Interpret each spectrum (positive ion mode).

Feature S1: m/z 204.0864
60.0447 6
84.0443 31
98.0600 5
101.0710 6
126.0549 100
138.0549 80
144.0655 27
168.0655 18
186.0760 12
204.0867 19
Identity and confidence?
The ion is C8H14NO5+. Class: Organooxygen compounds. (p = 1.00). tR 1.8 min.
Annotated peaks: 60.0447 C2H6NO+ | 84.0443 C4H6NO+ | 98.0600 C5H8NO+ | 126.0549 C6H8NO2+ (loss of C2H6O3) | 138.0549 C7H8NO2+ (loss of CH6O3) | 144.0655 C6H10NO3+ (loss of C2H4O2) | 168.0655 C8H10NO3+ (loss of 2 H2O) | 186.0760 C8H12NO4+ (loss of H2O) | 204.0867 C8H14NO5+ (precursor)

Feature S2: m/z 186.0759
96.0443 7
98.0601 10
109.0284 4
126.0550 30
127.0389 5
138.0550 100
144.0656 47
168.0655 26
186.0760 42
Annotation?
The ion is C8H12NO4+. Class: Organooxygen compounds. (p = 1.00). tR 1.8 min.
Annotated peaks: 96.0443 C5H6NO+ (loss of C3H6O3) | 98.0601 C5H8NO+ (loss of C3H4O3) | 109.0284 C6H5O2+ (loss of C2H7NO2) | 126.0550 C6H8NO2+ (loss of C2H4O2) | 127.0389 C6H7O3+ (loss of C2H5NO) | 138.0550 C7H8NO2+ (loss of CH4O2) | 144.0656 C6H10NO3+ (loss of C2H2O) | 168.0655 C8H10NO3+ (loss of H2O) | 186.0760 C8H12NO4+ (precursor)

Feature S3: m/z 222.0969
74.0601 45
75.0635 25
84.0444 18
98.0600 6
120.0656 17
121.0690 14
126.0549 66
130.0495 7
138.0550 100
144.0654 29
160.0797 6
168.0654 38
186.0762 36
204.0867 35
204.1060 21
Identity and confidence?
Likely formula C8H15NO6 ([M+H]+, ion C8H16NO6+). Class: Organooxygen compounds. (p = 0.94). tR 1.8 min.
Annotated peaks: 74.0601 C3H8NO+ | 84.0444 C4H6NO+ | 98.0600 C5H8NO+ | 120.0656 C4H10NO3+ | 126.0549 C6H8NO2+ (loss of C2H8O4) | 130.0495 C5H8NO3+ (loss of C3H8O3) | 138.0550 C7H8NO2+ (loss of CH8O4) | 144.0654 C6H10NO3+ (loss of C2H6O3) | 168.0654 C8H10NO3+ (loss of 3 H2O) | 186.0762 C8H12NO4+ (loss of 2 H2O) | 204.0867 C8H14NO5+ (loss of H2O)
Candidates for C8H15NO6 [M+H]+, with the chance of each: N-Acetyl-D-Mannosamine, CC(=O)NC(C=O)C(O)C(O)C(O)CO 0.11 | N-acetylglucosamine, CC(=O)NC1C(O)OC(CO)C(O)C1O 0.10 | CN(C=O)C1C(O)OC(CO)C(O)C1O 0.04 | not listed 0.75

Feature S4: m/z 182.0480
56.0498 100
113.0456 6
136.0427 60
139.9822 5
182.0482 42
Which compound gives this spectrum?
The ion is C5H12NO4S+. Class: Carboxylic acids and derivatives. (p = 1.00). tR 1.9 min.
Annotated peaks: 56.0498 C3H6N+ | 136.0427 C4H10NO2S+ (loss of CH2O2) | 182.0482 C5H12NO4S+ (precursor)

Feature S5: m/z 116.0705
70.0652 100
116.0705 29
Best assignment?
The ion is C5H10NO2+. Class: Carboxylic acids and derivatives. May be an in-source fragment. (p = 1.00). tR 1.9 min.
Annotated peaks: 70.0652 C4H8N+ (loss of CH2O2) | 116.0705 C5H10NO2+ (precursor)

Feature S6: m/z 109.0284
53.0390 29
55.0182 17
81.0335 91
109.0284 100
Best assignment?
The ion is C6H5O2+. (p = 1.00). tR 2.0 min.
Annotated peaks: 53.0390 C4H5+ (loss of C2O2) | 55.0182 C3H3O+ (loss of C3H2O) | 81.0335 C5H5O+ (loss of CO) | 109.0284 C6H5O2+ (precursor)
Candidates, with the chance of each: 1,4-benzoquinone, O=C1C=CC(=O)C=C1 as [M+H]+ 0.27 | 5-Hydroxymethyl-2-furancarboxaldehyde, O=Cc1ccc(CO)o1 as [M+H-H2O]+ 0.10 | 1,2-Benzoquinone, O=C1C=CC=CC1=O as [M+H]+ 0.06 | not listed 0.57

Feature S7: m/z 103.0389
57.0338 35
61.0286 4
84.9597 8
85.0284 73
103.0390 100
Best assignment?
Ion formula probably C4H7O3+. (p = 0.58). tR 2.0 min.
Annotated peaks: 57.0338 C3H5O+ (loss of CH2O2) | 61.0286 C2H5O2+ (loss of C2H2O) | 85.0284 C4H5O2+ (loss of H2O) | 103.0390 C4H7O3+ (precursor)

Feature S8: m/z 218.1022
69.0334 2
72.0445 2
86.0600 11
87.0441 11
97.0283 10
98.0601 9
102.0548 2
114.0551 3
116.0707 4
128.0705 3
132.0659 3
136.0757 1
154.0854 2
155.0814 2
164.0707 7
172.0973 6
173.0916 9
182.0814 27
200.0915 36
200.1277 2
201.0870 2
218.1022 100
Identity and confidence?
The ion is C9H16NO5+. (p = 0.92). tR 2.0 min.
Annotated peaks: 69.0334 C4H5O+ | 72.0445 C3H6NO+ | 86.0600 C4H8NO+ | 87.0441 C4H7O2+ | 97.0283 C5H5O2+ | 98.0601 C5H8NO+ | 102.0548 C4H8NO2+ | 114.0551 C5H8NO2+ | 116.0707 C5H10NO2+ | 128.0705 C6H10NO2+ (loss of C3H6O3) | 132.0659 C5H10NO3+ (loss of C4H6O2) | 136.0757 C8H10NO+ (loss of CH6O4) | 154.0854 C8H12NO2+ (loss of CH2O2 + H2O) | 164.0707 C9H10NO2+ (loss of 3 H2O) | 172.0973 C8H14NO3+ (loss of CH2O2) | 182.0814 C9H12NO3+ (loss of 2 H2O) | 200.0915 C9H14NO4+ (loss of H2O) | 218.1022 C9H16NO5+ (precursor)

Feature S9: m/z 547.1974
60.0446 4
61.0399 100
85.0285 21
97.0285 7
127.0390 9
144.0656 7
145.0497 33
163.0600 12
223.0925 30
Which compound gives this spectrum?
The ion is C19H35N2O16+. Class: Organooxygen compounds. (p = 0.98). tR 2.0 min.
Annotated peaks: 60.0446 C2H6NO+ | 85.0285 C4H5O2+ | 97.0285 C5H5O2+ | 127.0390 C6H7O3+ | 144.0656 C6H10NO3+ | 145.0497 C6H9O4+ | 163.0600 C6H11O5+ | 223.0925 C7H15N2O6+

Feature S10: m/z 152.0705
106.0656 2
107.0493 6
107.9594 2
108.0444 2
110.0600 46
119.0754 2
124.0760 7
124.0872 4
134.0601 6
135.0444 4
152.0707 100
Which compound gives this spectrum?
The ion is C8H10NO2+. (p = 1.00). tR 2.0 min.
Annotated peaks: 106.0656 C7H8N+ (loss of CH2O2) | 107.0493 C7H7O+ (loss of CH3NO) | 108.0444 C6H6NO+ (loss of C2H4O) | 110.0600 C6H8NO+ (loss of C2H2O) | 124.0760 C7H10NO+ (loss of CO) | 134.0601 C8H8NO+ (loss of H2O) | 135.0444 C8H7O2+ (loss of NH3) | 152.0707 C8H10NO2+ (precursor)

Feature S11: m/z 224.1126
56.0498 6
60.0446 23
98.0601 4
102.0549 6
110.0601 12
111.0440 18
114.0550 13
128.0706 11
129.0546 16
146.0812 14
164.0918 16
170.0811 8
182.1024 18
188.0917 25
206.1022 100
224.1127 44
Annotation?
Likely formula C8H17NO6 ([M+H]+, ion C8H18NO6+). Class: Organooxygen compounds. (p = 1.00). tR 2.1 min.
Annotated peaks: 56.0498 C3H6N+ | 60.0446 C2H6NO+ | 98.0601 C5H8NO+ | 102.0549 C4H8NO2+ | 110.0601 C6H8NO+ | 111.0440 C6H7O2+ | 114.0550 C5H8NO2+ | 128.0706 C6H10NO2+ (loss of C2H8O4) | 129.0546 C6H9O3+ (loss of C2H9NO3) | 146.0812 C6H12NO3+ (loss of C2H6O3) | 164.0918 C6H14NO4+ (loss of C2H4O2) | 170.0811 C8H12NO3+ (loss of 3 H2O) | 182.1024 C6H16NO5+ (loss of C2H2O) | 188.0917 C8H14NO4+ (loss of 2 H2O) | 206.1022 C8H16NO5+ (loss of H2O) | 224.1127 C8H18NO6+ (precursor)
Candidates for C8H17NO6 [M+H]+, with the chance of each: N-(1,3,4,5,6-pentahydroxyhexan-2-yl)acetamide, CC(=O)NC(CO)C(O)C(O)C(O)CO 0.45 | N-[(2S,3R,4R,5R)-2,3,4,5,6-pentahydroxyhexyl]acetamide, CC(=O)NCC(O)C(O)C(O)C(O)CO 0.10 | CC(=O)NC(CO)C(O)C(CO)OCO 0.04 | not listed 0.41

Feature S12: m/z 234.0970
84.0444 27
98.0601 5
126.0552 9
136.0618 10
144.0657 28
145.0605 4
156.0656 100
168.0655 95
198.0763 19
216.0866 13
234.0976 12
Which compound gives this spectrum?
The ion is C9H16NO6+. Class: Organooxygen compounds. (p = 0.99). tR 2.1 min.
Annotated peaks: 84.0444 C4H6NO+ | 98.0601 C5H8NO+ | 126.0552 C6H8NO2+ | 144.0657 C6H10NO3+ (loss of C3H6O3) | 156.0656 C7H10NO3+ (loss of C2H6O3) | 168.0655 C8H10NO3+ (loss of CH6O3) | 198.0763 C9H12NO4+ (loss of 2 H2O) | 216.0866 C9H14NO5+ (loss of H2O) | 234.0976 C9H16NO6+ (precursor)
Candidates, with the chance of each: CC(=O)NC1C2OCC(CO)(O2)C(O)C1O as [M+H]+ 0.11 | O=C(CCO)NC1C(O)OC(CO)C(O)C1O as [M+H-H2O]+ 0.09 | CC(O)C(=O)NC1C(O)OC(CO)C(O)C1O as [M+H-H2O]+ (in silico) 0.06 | CC(O)C(=O)NC(C=O)C(O)C(O)C(O)CO as [M+H-H2O]+ (in silico) 0.03 | not listed 0.71

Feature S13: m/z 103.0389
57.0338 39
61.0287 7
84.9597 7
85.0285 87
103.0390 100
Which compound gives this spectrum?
Ion formula probably C4H7O3+. (p = 0.58). tR 2.1 min.
Annotated peaks: 57.0338 C3H5O+ (loss of CH2O2) | 61.0287 C2H5O2+ (loss of C2H2O) | 85.0285 C4H5O2+ (loss of H2O) | 103.0390 C4H7O3+ (precursor)

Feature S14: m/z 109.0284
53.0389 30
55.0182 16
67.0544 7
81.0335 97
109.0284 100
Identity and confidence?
The ion is C6H5O2+. (p = 1.00). tR 2.2 min.
Annotated peaks: 53.0389 C4H5+ (loss of C2O2) | 55.0182 C3H3O+ (loss of C3H2O) | 81.0335 C5H5O+ (loss of CO) | 109.0284 C6H5O2+ (precursor)

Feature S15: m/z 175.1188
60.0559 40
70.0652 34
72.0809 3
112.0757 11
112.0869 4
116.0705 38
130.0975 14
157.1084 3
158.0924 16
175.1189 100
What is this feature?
[M+H]+ of Arginine (C6H14N4O2); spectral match. N(CCCC(N)C(=O)O)C(=N)N. tR 2.2 min.
Annotated peaks: 70.0652 C4H8N+ | 72.0809 C4H10N+ | 112.0869 C5H10N3+ (loss of CH5NO2) | 116.0705 C5H10NO2+ (*CCCC(N)C(=O)O) | 130.0975 C5H12N3O+ (loss of CH3NO) | 157.1084 C6H13N4O+ (loss of H2O) | 158.0924 C6H12N3O2+ (loss of NH3) | 175.1189 C6H15N4O2+ (precursor)

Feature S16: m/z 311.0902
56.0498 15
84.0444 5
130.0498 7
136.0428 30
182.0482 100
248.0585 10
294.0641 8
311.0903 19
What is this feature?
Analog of gamma-Glutamylmethionine (CSCCC(NC(=O)CCC(N)C(=O)O)C(=O)O); mass difference +31.9898, +O2. Likely C10H18N2O7S, observed as [M+H]+. Likely change: two more oxygens. The link is tentative. tR 2.2 min.
Annotated peaks: 56.0498 C3H6N+ | 84.0444 C4H6NO+ | 130.0498 C5H8NO3+ | 136.0428 C4H10NO2S+ | 182.0482 C5H12NO4S+ | 248.0585 C9H14NO5S+ (loss of CH5NO2) | 294.0641 C10H16NO7S+ (loss of NH3) | 311.0903 C10H19N2O7S+ (precursor)

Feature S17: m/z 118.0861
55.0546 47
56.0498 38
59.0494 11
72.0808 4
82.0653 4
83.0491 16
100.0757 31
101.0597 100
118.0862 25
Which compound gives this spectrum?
Formula C5H11NO2, ion [M+H]+. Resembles 5-aminopentanoate (NCCCCC(=O)O) but not peak for peak; possibly an isomer. Could also be 3-Amino-2,2-dimethylpropanoic acid (CC(C)(CN)C(=O)O). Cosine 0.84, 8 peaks. tR 2.2 min.
Annotated peaks: 55.0546 C4H7+ (loss of CH5NO2) | 56.0498 C3H6N+ (loss of C2H6O2) | 59.0494 C3H7O+ (loss of C2H5NO) | 72.0808 C4H10N+ (loss of CH2O2) | 82.0653 C5H8N+ (loss of 2 H2O) | 83.0491 C5H7O+ (loss of H2O + NH3) | 100.0757 C5H10NO+ (loss of H2O) | 101.0597 C5H9O2+ (loss of NH3) | 118.0862 C5H12NO2+ (precursor)

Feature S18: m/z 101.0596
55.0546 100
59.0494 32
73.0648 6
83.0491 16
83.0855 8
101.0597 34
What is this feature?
The ion is C5H9O2+. Class: Lactones. (p = 1.00). tR 2.2 min.
Annotated peaks: 55.0546 C4H7+ (loss of CH2O2) | 59.0494 C3H7O+ (loss of C2H2O) | 73.0648 C4H9O+ (loss of CO) | 83.0491 C5H7O+ (loss of H2O) | 101.0597 C5H9O2+ (precursor)

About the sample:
Organism or sample type: Homo sapiens
Method: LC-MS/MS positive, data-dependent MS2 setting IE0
Material: vaginal fluid
Data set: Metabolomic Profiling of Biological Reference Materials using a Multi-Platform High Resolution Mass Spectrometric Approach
